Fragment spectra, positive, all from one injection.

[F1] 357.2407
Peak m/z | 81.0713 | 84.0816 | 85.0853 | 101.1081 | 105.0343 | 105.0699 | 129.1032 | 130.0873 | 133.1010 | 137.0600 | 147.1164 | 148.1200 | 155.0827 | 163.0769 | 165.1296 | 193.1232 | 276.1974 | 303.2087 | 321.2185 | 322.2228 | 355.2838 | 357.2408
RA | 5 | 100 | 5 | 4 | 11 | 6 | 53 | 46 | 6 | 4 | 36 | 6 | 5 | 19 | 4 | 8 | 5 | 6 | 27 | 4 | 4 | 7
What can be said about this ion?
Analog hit: FA 10:1 amide of lysine | [M+H]+ | delta +58.0055 | +C2H2O2. (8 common, 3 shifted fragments) So [M+H]+ of C18H32N2O5. Treat the relationship as a lead only. Observed at 4.1 min.
Peak assignments: 81.0713 C6H9+; 84.0816 C5H10N+; 101.1081 C5H13N2+; 129.1032 C6H13N2O+; 130.0873 C6H12NO2+; 137.0600 C8H9O2+; 147.1164 C11H15+; 193.1232 C12H17O2+; 321.2185 C18H29N2O3+ loss of 2 H2O; 357.2408 C18H33N2O5+ (precursor)

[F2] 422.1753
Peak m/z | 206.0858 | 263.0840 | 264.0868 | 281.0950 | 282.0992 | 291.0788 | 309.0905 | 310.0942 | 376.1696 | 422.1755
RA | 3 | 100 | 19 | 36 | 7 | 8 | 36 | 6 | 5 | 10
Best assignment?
C23H24N3O5+; most likely C23H23N3O5 as [M+H]+. No structure assigned. Class: Harmala alkaloids. (p = 0.90). Observed at 5.4 min.
Peak assignments: 263.0840 C16H11N2O2+; 291.0788 C17H11N2O3+; 376.1696 C22H22N3O3+ loss of CH2O2; 422.1755 C23H24N3O5+ (precursor)
Possible structures for C23H23N3O5 [M+H]+ (probability): CC(C)CC(NC(=O)c1cc2c([nH]c3ccccc32)c(-c2ccc(CO)o2)n1)C(=O)O (in silico): 0.11; CCC(C)C(NC(=O)c1cc2c([nH]c3ccccc32)c(-c2ccc(CO)o2)n1)C(=O)O (in silico): 0.08; none of these: 0.81

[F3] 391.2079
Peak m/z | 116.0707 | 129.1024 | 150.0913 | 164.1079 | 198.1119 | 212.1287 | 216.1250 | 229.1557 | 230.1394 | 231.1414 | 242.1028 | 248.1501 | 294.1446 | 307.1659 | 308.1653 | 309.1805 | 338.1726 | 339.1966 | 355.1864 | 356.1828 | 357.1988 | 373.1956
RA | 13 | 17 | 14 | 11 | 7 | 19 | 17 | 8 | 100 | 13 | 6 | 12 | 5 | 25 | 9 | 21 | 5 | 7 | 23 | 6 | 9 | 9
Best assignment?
C17H31N2O8+; most likely C17H30N2O8 as [M+H]+. No structure assigned. Class: Carboxylic acids and derivatives. (p = 0.94). Observed at 1.6 min.
Peak assignments: 116.0707 C5H10NO2+; 129.1024 C6H13N2O+; 150.0913 C9H12NO+; 164.1079 C10H14NO+; 198.1119 C10H16NO3+; 212.1287 C11H18NO3+; 216.1250 C10H18NO4+; 229.1557 C11H21N2O3+; 230.1394 C11H20NO4+; 242.1028 C11H16NO5+; 248.1501 C11H22NO5+; 307.1659 C16H23N2O4+ loss of CH8O4; 355.1864 C17H27N2O6+ loss of 2 H2O; 373.1956 C17H29N2O7+ loss of H2O
Possible structures for C17H30N2O8 [M+H]+ (probability): CC(C)CC(NCC(=O)C(O)C(O)C(O)CO)C(=O)N1CCCC1C(=O)O (in silico): 0.12; CCC(C)C(NCC(=O)C(O)C(O)C(O)CO)C(=O)N1CCCC1C(=O)O (in silico): 0.04; none of these: 0.84

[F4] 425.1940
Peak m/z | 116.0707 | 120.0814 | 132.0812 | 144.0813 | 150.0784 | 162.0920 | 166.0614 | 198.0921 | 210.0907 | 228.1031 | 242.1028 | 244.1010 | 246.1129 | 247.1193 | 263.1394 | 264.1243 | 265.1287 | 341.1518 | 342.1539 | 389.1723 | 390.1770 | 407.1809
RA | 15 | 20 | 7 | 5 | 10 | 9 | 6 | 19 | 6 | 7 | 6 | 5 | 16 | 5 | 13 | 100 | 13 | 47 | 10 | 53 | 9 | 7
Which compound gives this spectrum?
C20H29N2O8+; most likely C20H28N2O8 as [M+H]+. No structure assigned. Class: Carboxylic acids and derivatives. (p = 0.99). Observed at 2.7 min.
Peak assignments: 116.0707 C5H10NO2+; 120.0814 C8H10N+; 132.0812 C9H10N+; 144.0813 C10H10N+; 162.0920 C10H12NO+; 198.0921 C13H12NO+; 210.0907 C14H12NO+; 228.1031 C14H14NO2+; 242.1028 C11H16NO5+; 246.1129 C14H16NO3+; 263.1394 C14H19N2O3+; 264.1243 C14H18NO4+; 341.1518 C19H21N2O4+ loss of CH8O4; 389.1723 C20H25N2O6+ loss of 2 H2O; 407.1809 C20H27N2O7+ loss of H2O
Possible structures for C20H28N2O8 [M+H]+ (probability): O=C(CNC(Cc1ccccc1)C(=O)N1CCCC1C(=O)O)C(O)C(O)C(O)CO (in silico): 0.19; O=C(O)C1CCCN1C(=O)C(Cc1ccccc1)NCC1(O)OC(CO)C(O)C1O (in silico): 0.04; none of these: 0.77

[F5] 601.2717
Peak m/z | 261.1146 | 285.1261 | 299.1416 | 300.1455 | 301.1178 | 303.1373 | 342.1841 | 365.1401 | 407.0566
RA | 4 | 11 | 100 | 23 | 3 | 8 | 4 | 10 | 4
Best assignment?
C33H37N4O7+; most likely C33H36N4O7 as [M+H]+. No structure assigned. Class: Tetrapyrroles and derivatives. (p = 0.92). Observed at 5.1 min.
Peak assignments: 285.1261 C16H17N2O3+; 299.1416 C17H19N2O3+

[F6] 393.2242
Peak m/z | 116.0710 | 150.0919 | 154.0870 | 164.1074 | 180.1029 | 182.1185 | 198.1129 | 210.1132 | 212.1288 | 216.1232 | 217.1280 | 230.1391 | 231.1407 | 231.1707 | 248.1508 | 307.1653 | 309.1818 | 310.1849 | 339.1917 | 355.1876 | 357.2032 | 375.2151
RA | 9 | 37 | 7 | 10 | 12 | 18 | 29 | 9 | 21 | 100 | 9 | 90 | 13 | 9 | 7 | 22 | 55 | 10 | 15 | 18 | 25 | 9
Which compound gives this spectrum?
C17H33N2O8+; most likely C17H32N2O8 as [M+H]+. No structure assigned. Class: Carboxylic acids and derivatives. (p = 0.97). Observed at 1.3 min.
Peak assignments: 116.0710 C5H10NO2+; 150.0919 C9H12NO+; 154.0870 C8H12NO2+; 164.1074 C10H14NO+; 180.1029 C10H14NO2+; 182.1185 C10H16NO2+; 198.1129 C10H16NO3+; 210.1132 C11H16NO3+; 212.1288 C11H18NO3+; 216.1232 C10H18NO4+; 230.1391 C11H20NO4+; 231.1707 C11H23N2O3+; 248.1508 C11H22NO5+; 307.1653 C16H23N2O4+ loss of CH10O4; 309.1818 C16H25N2O4+ loss of CH8O4; 339.1917 C17H27N2O5+ loss of 3 H2O; 357.2032 C17H29N2O6+ loss of 2 H2O; 375.2151 C17H31N2O7+ loss of H2O

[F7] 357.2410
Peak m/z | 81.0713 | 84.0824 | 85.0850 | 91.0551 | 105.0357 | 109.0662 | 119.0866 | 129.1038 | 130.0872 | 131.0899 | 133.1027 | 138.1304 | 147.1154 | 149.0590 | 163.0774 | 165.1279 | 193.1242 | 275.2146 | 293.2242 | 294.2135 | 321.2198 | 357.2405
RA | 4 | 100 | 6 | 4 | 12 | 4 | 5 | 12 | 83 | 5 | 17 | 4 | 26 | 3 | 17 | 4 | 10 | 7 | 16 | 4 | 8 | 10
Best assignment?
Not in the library, but it fragments like FA 11:1 amide of lysine offset by +43.9898 = +CO2. 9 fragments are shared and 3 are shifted. That gives C18H32N2O5 ([M+H]+). The scaffold is a hypothesis. Observed at 4.2 min.
Peak assignments: 81.0713 C6H9+; 84.0824 C5H10N+; 91.0551 C7H7+; 129.1038 C6H13N2O+; 130.0872 C6H12NO2+; 193.1242 C12H17O2+; 357.2405 C18H33N2O5+ (precursor)

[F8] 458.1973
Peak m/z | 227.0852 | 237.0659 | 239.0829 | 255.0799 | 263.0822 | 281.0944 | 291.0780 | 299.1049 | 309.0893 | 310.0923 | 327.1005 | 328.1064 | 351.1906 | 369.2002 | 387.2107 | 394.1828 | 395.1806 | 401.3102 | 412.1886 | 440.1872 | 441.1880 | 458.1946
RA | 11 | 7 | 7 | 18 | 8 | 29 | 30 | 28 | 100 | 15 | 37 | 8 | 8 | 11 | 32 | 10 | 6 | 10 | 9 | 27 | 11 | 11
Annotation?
C23H28N3O7+; most likely C23H27N3O7 as [M+H]+. No structure assigned. (p = 0.91). Observed at 4.7 min.
Peak assignments: 227.0852 C18H11+; 237.0659 C14H9N2O2+; 239.0829 C14H11N2O2+; 255.0799 C14H11N2O3+; 263.0822 C16H11N2O2+; 281.0944 C16H13N2O3+; 299.1049 C16H15N2O4+; 309.0893 C17H13N2O4+; 412.1886 C22H26N3O5+ loss of CH2O2; 440.1872 C23H26N3O6+ loss of H2O; 458.1946 C23H28N3O7+ (precursor)

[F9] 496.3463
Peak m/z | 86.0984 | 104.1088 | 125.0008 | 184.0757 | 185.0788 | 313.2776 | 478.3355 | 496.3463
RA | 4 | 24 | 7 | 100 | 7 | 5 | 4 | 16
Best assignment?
Ion formula C24H51NO7P+; adduct and structure open. Class: Glycerophospholipids. (p = 0.99). Observed at 6.5 min.
Peak assignments: 104.1088 C5H14NO+; 125.0008 C2H6O4P+; 478.3355 C24H49NO6P+ loss of H2O; 496.3463 C24H51NO7P+ (precursor)

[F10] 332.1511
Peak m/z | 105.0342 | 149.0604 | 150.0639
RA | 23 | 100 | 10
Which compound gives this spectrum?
C18H18O5, seen as [M+NH4]+; assigned to Diethylene glycol dibenzoate, O=C(OCCOCCOC(=O)c1ccccc1)c1ccccc1. (p = 0.97). Observed at 2.9 min.
Peak assignments: 105.0342 C7H5O+ benzoyl; 149.0604 C9H9O2+
Possible structures for C18H18O5 [M+NH4]+ (probability): Diethylene glycol dibenzoate, O=C(OCCOCCOC(=O)c1ccccc1)c1ccccc1: 0.97; none of these: 0.03

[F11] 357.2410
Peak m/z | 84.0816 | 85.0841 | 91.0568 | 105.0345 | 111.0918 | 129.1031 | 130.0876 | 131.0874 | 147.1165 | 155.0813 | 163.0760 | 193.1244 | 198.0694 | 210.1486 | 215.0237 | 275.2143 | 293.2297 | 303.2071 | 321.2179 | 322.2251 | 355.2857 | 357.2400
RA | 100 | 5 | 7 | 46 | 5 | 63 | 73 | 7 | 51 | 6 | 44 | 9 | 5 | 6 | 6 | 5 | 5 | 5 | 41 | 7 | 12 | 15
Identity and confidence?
C18H33N2O5+; most likely C18H32N2O5 as [M+H]+. No structure assigned. Class: Carboxylic acids and derivatives. (p = 0.94). Observed at 4.1 min.
Peak assignments: 84.0816 C5H10N+; 105.0345 C7H5O+; 111.0918 C6H11N2+; 129.1031 C6H13N2O+; 130.0876 C6H12NO2+; 131.0874 C10H11+; 147.1165 C11H15+; 155.0813 C7H11N2O2+; 163.0760 C10H11O2+; 193.1244 C12H17O2+; 210.1486 C12H20NO2+; 275.2143 C17H27N2O+ loss of CH6O4; 303.2071 C18H27N2O2+ loss of 3 H2O; 321.2179 C18H29N2O3+ loss of 2 H2O; 357.2400 C18H33N2O5+ (precursor)

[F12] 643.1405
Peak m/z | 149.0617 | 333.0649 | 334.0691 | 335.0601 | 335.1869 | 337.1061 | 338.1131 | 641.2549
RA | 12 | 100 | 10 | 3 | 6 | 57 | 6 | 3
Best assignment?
Ion formula C24H28N8NaO8S2+; adduct and structure open. (p = 0.98). Observed at 3.9 min.

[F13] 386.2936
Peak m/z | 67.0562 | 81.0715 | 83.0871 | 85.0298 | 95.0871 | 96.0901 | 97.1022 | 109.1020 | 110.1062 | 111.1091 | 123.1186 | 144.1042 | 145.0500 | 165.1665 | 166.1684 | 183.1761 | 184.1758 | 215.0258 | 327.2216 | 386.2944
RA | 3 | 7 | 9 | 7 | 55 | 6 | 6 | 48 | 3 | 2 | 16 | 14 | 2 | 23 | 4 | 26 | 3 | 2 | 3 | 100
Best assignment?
Ion formula C21H40NO5+; adduct and structure open. (p = 1.00). Observed at 5.4 min.
Peak assignments: 81.0715 C6H9+; 83.0871 C6H11+; 85.0298 C4H5O2+; 95.0871 C7H11+; 97.1022 C7H13+; 109.1020 C8H13+; 123.1186 C9H15+; 145.0500 C6H9O4+; 183.1761 C12H23O+; 386.2944 C21H40NO5+ (precursor)

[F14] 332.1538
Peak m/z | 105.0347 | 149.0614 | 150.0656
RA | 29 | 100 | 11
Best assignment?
C18H18O5, seen as [M+NH4]+; assigned to Diethylene glycol dibenzoate, O=C(OCCOCCOC(=O)c1ccccc1)c1ccccc1. (p = 0.97). Observed at 5.2 min.
Peak assignments: 105.0347 C7H5O+ benzoyl; 149.0614 C9H9O2+
Possible structures for C18H18O5 [M+NH4]+ (probability): Diethylene glycol dibenzoate, O=C(OCCOCCOC(=O)c1ccccc1)c1ccccc1: 0.97; none of these: 0.03

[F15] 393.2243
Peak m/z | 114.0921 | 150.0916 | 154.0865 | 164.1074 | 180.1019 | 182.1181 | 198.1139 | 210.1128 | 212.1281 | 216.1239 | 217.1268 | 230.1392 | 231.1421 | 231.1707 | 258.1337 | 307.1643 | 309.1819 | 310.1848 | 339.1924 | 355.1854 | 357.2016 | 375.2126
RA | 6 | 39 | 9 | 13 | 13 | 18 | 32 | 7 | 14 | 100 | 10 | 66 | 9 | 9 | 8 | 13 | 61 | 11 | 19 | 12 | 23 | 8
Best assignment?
C17H33N2O8+; most likely C17H32N2O8 as [M+H]+. No structure assigned. Class: Carboxylic acids and derivatives. (p = 0.98). Observed at 1.3 min.
Peak assignments: 114.0921 C6H12NO+; 150.0916 C9H12NO+; 154.0865 C8H12NO2+; 164.1074 C10H14NO+; 180.1019 C10H14NO2+; 182.1181 C10H16NO2+; 198.1139 C10H16NO3+; 210.1128 C11H16NO3+; 212.1281 C11H18NO3+; 216.1239 C10H18NO4+; 230.1392 C11H20NO4+; 231.1707 C11H23N2O3+; 258.1337 C12H20NO5+; 309.1819 C16H25N2O4+ loss of CH8O4; 339.1924 C17H27N2O5+ loss of 3 H2O; 357.2016 C17H29N2O6+ loss of 2 H2O; 375.2126 C17H31N2O7+ loss of H2O

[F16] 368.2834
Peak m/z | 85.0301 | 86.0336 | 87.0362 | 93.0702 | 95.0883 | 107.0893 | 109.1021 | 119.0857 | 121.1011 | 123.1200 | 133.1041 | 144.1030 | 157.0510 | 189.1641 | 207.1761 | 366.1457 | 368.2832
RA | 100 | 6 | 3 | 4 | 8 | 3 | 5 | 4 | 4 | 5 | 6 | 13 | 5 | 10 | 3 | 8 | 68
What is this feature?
Ion formula C21H38NO4+; adduct and structure open. Class: Fatty Acyls. (p = 1.00). Observed at 5.6 min.
Peak assignments: 85.0301 C4H5O2+; 109.1021 C8H13+; 144.1030 C7H14NO2+; 157.0510 C7H9O4+; 189.1641 C14H21+; 368.2832 C21H38NO4+ (precursor)

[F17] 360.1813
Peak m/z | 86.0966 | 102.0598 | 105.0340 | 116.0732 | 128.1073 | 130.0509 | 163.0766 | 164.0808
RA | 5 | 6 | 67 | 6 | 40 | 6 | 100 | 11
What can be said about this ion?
Ion formula C20H26NO5+; adduct and structure open. Class: Benzene and substituted derivatives. (p = 0.92). Observed at 2.5 min.
Peak assignments: 105.0340 C7H5O+; 163.0766 C10H11O2+

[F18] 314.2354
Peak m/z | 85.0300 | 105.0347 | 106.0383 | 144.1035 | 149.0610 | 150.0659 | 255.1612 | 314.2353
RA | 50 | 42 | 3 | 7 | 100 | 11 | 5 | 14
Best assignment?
CAR 10:1, C17H31NO4, [M+H]+; acylcarnitine by its class-specific fragments. Double-bond position and branching are not determined. Observed at 4.7 min.
Peak assignments: 85.0300 C4H5O2+; 105.0347 C7H5O+; 144.1035 C7H14NO2+; 149.0610 C9H9O2+; 255.1612 C14H23O4+ loss of C3H9N; 314.2353 C17H32NO4+ (precursor)

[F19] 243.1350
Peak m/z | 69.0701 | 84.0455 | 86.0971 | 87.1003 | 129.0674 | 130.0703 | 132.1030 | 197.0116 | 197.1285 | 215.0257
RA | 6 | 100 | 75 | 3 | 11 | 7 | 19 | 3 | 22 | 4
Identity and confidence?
Ion formula C11H19N2O4+; adduct and structure open. Class: Carboxylic acids and derivatives. (p = 1.00). Observed at 2.4 min.
Peak assignments: 69.0701 C5H9+; 84.0455 C4H6NO+; 86.0971 C5H12N+; 129.0674 C5H9N2O2+; 132.1030 C6H14NO2+; 197.1285 C10H17N2O2+ loss of CH2O2

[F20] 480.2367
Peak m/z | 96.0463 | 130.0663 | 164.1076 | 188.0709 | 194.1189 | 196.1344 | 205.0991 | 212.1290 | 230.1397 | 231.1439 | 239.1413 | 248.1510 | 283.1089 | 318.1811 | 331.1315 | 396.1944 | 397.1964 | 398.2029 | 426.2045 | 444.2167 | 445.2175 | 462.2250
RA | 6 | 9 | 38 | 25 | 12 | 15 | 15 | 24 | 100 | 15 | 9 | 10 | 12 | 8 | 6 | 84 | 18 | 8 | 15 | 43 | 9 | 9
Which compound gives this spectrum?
C23H34N3O8+; most likely C23H33N3O8 as [M+H]+. No structure assigned. Class: Carboxylic acids and derivatives. (p = 0.94). Observed at 2.9 min.
Peak assignments: 96.0463 C5H6NO+; 130.0663 C9H8N+; 164.1076 C10H14NO+; 188.0709 C11H10NO2+; 194.1189 C11H16NO2+; 196.1344 C11H18NO2+; 205.0991 C11H13N2O2+; 212.1290 C11H18NO3+; 230.1397 C11H20NO4+; 239.1413 C12H19N2O3+; 248.1510 C11H22NO5+; 318.1811 C17H24N3O3+; 331.1315 C17H19N2O5+; 396.1944 C22H26N3O4+ loss of CH8O4; 426.2045 C23H28N3O5+ loss of 3 H2O; 444.2167 C23H30N3O6+ loss of 2 H2O; 462.2250 C23H32N3O7+ loss of H2O
Possible structures for C23H33N3O8 [M+H]+ (probability): CC(C)CC(NCC(=O)C(O)C(O)C(O)CO)C(=O)NC(Cc1c[nH]c2ccccc12)C(=O)O (in silico): 0.15; CCC(C)C(NCC(=O)C(O)C(O)C(O)CO)C(=O)NC(Cc1c[nH]c2ccccc12)C(=O)O (in silico): 0.04; none of these: 0.81

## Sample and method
Source: Homo sapiens
MS platform: maXis
Preparation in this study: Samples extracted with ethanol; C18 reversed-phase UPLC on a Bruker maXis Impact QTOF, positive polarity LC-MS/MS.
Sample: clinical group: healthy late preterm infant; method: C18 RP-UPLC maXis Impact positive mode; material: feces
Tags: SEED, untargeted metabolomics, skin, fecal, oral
